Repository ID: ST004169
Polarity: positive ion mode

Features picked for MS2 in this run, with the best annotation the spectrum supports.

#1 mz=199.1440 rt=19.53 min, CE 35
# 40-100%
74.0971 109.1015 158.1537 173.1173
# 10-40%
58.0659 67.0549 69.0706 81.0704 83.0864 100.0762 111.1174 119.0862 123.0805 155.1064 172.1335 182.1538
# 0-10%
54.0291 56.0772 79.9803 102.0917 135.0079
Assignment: The ion is C10H19N2O2+. Confidence 0.96.

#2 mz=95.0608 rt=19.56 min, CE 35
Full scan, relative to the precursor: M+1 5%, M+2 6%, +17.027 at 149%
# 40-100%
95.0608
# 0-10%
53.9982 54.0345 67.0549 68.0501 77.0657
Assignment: Fragment formulas: 68.0501 C4H6N+, 54.0345 C3H4N+. C5H7N2+; most likely C5H6N2 as [M+H]+. No structure assigned. Confidence 0.90.
Possible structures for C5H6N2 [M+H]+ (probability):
0.15 Glutaronitrile, N#CCCCC#N
0.07 2-methylpyrazine, Cc1cnccn1
0.78 other

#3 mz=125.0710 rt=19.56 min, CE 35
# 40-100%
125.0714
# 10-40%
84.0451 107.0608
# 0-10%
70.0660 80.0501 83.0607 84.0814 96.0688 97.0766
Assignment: Fragments: 107.0608 C6H7N2+, 84.0451 C4H6NO+. The ion is C6H9N2O+. Confidence 0.99.

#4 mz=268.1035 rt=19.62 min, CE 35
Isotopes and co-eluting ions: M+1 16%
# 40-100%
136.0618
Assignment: The ion is C10H14N5O4+. Confidence 0.92.
Possible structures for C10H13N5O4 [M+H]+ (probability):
0.27 Adenosine, Nc1ncnc2c1ncn2C1OC(CO)C(O)C1O
0.05 2-(6-aminopurin-9-yl)-5-methoxyoxolane-3,4-diol, COC1OC(n2cnc3c(N)ncnc32)C(O)C1O
0.04 2-(hydroxymethyl)-5-(2-imino-1H-purin-9-yl)oxolane-3,4-diol, N=c1nc2c(c[nH]1)ncn2C1OC(CO)C(O)C1O
0.03 Nc1nncc2c1ncn2C1OC(CO)C(O)C1O
0.61 other

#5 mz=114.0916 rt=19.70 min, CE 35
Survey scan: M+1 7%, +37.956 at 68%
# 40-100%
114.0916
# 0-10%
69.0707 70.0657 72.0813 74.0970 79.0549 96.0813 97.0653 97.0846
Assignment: Peaks explained: 97.0653 C6H9O+, 96.0813 C6H10N+, 79.0549 C6H7+, 72.0813 C4H10N+, 70.0657 C4H8N+, 69.0707 C5H9+. The ion is C6H12NO+. Confidence 1.00.

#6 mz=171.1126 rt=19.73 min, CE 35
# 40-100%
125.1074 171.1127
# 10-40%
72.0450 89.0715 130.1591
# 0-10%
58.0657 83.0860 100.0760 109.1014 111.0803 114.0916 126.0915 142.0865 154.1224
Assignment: Assigned ions: 125.1074 C7H13N2+, 89.0715 C3H9N2O+, 72.0450 C3H6NO+. The ion is C8H15N2O2+. Confidence 0.99.
Possible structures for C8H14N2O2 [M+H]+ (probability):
0.10 2-methyl-5-propan-2-yl-2,5-dihydropyrazine-3,6-diol, CC1N=C(O)C(C(C)C)N=C1O
0.05 1,5-diazecane-2,6-dione, O=C1CCCCNC(=O)CCN1
0.85 other

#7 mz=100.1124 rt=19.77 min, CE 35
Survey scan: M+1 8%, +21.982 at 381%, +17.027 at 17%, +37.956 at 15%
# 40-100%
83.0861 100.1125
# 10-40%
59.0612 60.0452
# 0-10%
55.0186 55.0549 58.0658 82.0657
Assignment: Assigned ions: 83.0861 C6H11+, 58.0658 C3H8N+, 55.0549 C4H7+. The ion is C6H14N+. Confidence 1.00.

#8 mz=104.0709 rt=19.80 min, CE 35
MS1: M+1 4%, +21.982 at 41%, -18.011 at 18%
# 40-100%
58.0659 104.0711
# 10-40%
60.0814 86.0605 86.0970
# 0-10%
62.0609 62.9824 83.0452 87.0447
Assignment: Fragments: 86.0605 C4H8NO+, 58.0659 C3H8N+. The ion is C4H10NO2+. Confidence 1.00.

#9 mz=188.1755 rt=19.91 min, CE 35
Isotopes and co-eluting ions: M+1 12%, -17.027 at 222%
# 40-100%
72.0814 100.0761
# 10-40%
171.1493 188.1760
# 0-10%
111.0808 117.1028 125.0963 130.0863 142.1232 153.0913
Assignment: [M+H]+ of C9H21N3O. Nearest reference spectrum N1-Acetylspermidine, CC(=O)NCCCNCCCCN; the fit is partial, so an isomer is as likely.

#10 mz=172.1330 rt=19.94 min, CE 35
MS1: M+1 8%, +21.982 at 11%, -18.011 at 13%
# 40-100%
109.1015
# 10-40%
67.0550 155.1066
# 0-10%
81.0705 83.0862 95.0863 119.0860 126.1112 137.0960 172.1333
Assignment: Peaks explained: 155.1066 C9H15O2+, 109.1015 C8H13+, 67.0550 C5H7+. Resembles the [M+H]+ spectrum of FA 9:2 (m/z 155.1067); the precursor differs by +H3N. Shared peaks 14, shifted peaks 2. That gives C9H18NO2+. Likely change: ammonia added, most simply the ammonium adduct of the same compound. The scaffold is a hypothesis.

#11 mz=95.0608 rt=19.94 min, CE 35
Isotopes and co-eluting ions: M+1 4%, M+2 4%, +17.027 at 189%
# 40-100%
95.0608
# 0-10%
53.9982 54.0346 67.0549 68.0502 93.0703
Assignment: Peaks explained: 68.0502 C4H6N+, 54.0346 C3H4N+. C5H7N2+; most likely C5H6N2 as [M+H]+. No structure assigned. Confidence 0.90.
Possible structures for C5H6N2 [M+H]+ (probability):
0.15 Glutaronitrile, N#CCCCC#N
0.07 2-methylpyrazine, Cc1cnccn1
0.78 other

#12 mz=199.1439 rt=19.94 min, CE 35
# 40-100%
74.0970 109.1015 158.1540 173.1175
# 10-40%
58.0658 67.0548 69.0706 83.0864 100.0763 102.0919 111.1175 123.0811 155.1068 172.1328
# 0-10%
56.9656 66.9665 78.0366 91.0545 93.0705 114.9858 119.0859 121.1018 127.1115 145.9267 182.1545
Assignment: Fragments: 172.1328 C9H18NO2+, 109.1015 C8H13+, 74.0970 C4H12N+, 67.0548 C5H7+. The ion is C10H19N2O2+. Confidence 0.96.

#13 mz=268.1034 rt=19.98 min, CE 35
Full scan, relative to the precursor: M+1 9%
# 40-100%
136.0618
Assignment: The ion is C10H14N5O4+. Confidence 0.92.
Possible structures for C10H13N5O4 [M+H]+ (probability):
0.27 Adenosine, Nc1ncnc2c1ncn2C1OC(CO)C(O)C1O
0.04 2-(6-aminopurin-9-yl)-5-methoxyoxolane-3,4-diol, COC1OC(n2cnc3c(N)ncnc32)C(O)C1O
0.03 2-(hydroxymethyl)-5-(2-imino-1H-purin-9-yl)oxolane-3,4-diol, N=c1nc2c(c[nH]1)ncn2C1OC(CO)C(O)C1O
0.66 other

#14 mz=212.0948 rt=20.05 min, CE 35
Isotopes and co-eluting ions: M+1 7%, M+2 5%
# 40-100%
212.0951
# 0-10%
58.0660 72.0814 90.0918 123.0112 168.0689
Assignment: Fragments: 168.0689 C5H14NO3S+, 123.0112 C3H7O3S+, 90.0918 C4H12NO+, 72.0814 C4H10N+. The ion is C7H18NO4S+. Confidence 1.00.
Possible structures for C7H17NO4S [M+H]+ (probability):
0.30 C[N+](C)(CCO)CCCS(=O)(=O)[O-]
0.70 other

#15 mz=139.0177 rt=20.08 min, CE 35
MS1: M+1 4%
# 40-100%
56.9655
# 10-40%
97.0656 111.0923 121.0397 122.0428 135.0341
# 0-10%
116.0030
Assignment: Not annotated.

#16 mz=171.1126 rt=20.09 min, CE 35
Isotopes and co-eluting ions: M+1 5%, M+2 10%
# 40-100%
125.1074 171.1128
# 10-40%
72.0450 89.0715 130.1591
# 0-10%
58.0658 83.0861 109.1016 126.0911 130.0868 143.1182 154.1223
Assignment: The ion is C8H15N2O2+. Confidence 0.99.
Possible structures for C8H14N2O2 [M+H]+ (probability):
0.10 2-methyl-5-propan-2-yl-2,5-dihydropyrazine-3,6-diol, CC1N=C(O)C(C(C)C)N=C1O
0.05 1,5-diazecane-2,6-dione, O=C1CCCCNC(=O)CCN1
0.85 other

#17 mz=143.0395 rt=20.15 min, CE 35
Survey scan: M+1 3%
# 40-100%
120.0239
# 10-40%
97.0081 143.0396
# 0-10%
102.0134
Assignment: Not annotated.

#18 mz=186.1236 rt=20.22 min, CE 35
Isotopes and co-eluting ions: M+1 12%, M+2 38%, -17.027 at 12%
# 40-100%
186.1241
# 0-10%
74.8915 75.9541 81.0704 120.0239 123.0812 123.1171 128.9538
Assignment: Not annotated.

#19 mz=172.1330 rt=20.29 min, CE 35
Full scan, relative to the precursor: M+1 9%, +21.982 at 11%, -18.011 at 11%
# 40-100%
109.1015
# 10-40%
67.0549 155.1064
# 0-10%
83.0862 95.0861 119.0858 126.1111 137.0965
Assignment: Peaks explained: 155.1064 C9H15O2+, 137.0965 C9H13O+, 109.1015 C8H13+, 95.0861 C7H11+, 83.0862 C6H11+, 67.0549 C5H7+. The ion is C9H18NO2+. Confidence 1.00.

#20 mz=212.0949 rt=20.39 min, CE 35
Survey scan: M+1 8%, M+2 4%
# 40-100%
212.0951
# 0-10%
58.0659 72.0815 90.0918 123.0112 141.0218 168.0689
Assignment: The ion is C7H18NO4S+. Confidence 1.00.

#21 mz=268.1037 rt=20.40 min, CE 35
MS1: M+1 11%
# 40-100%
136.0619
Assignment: The ion is C10H14N5O4+. Confidence 0.92.
Possible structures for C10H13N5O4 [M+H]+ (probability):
0.27 Adenosine, Nc1ncnc2c1ncn2C1OC(CO)C(O)C1O
0.04 2-(hydroxymethyl)-5-(2-imino-1H-purin-9-yl)oxolane-3,4-diol, N=c1nc2c(c[nH]1)ncn2C1OC(CO)C(O)C1O
0.04 2-(6-aminopurin-9-yl)-5-methoxyoxolane-3,4-diol, COC1OC(n2cnc3c(N)ncnc32)C(O)C1O
0.65 other

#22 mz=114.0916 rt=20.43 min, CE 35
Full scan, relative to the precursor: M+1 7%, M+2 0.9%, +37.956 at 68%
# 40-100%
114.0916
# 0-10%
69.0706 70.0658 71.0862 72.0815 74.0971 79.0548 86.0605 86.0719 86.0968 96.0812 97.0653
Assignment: Fragments: 96.0812 C6H10N+, 79.0548 C6H7+, 69.0706 C5H9+. C6H12NO+; most likely C6H11NO as [M+H]+. No structure assigned. Confidence 0.78.
Possible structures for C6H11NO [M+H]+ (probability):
0.26 Caprolactam, OC1=NCCCCC1
0.11 3-iminohexan-2-one, CCCC(=N)C(C)=O
0.03 1-imino-4-methylpentan-2-one, CC(C)CC(=O)C=N
0.60 other
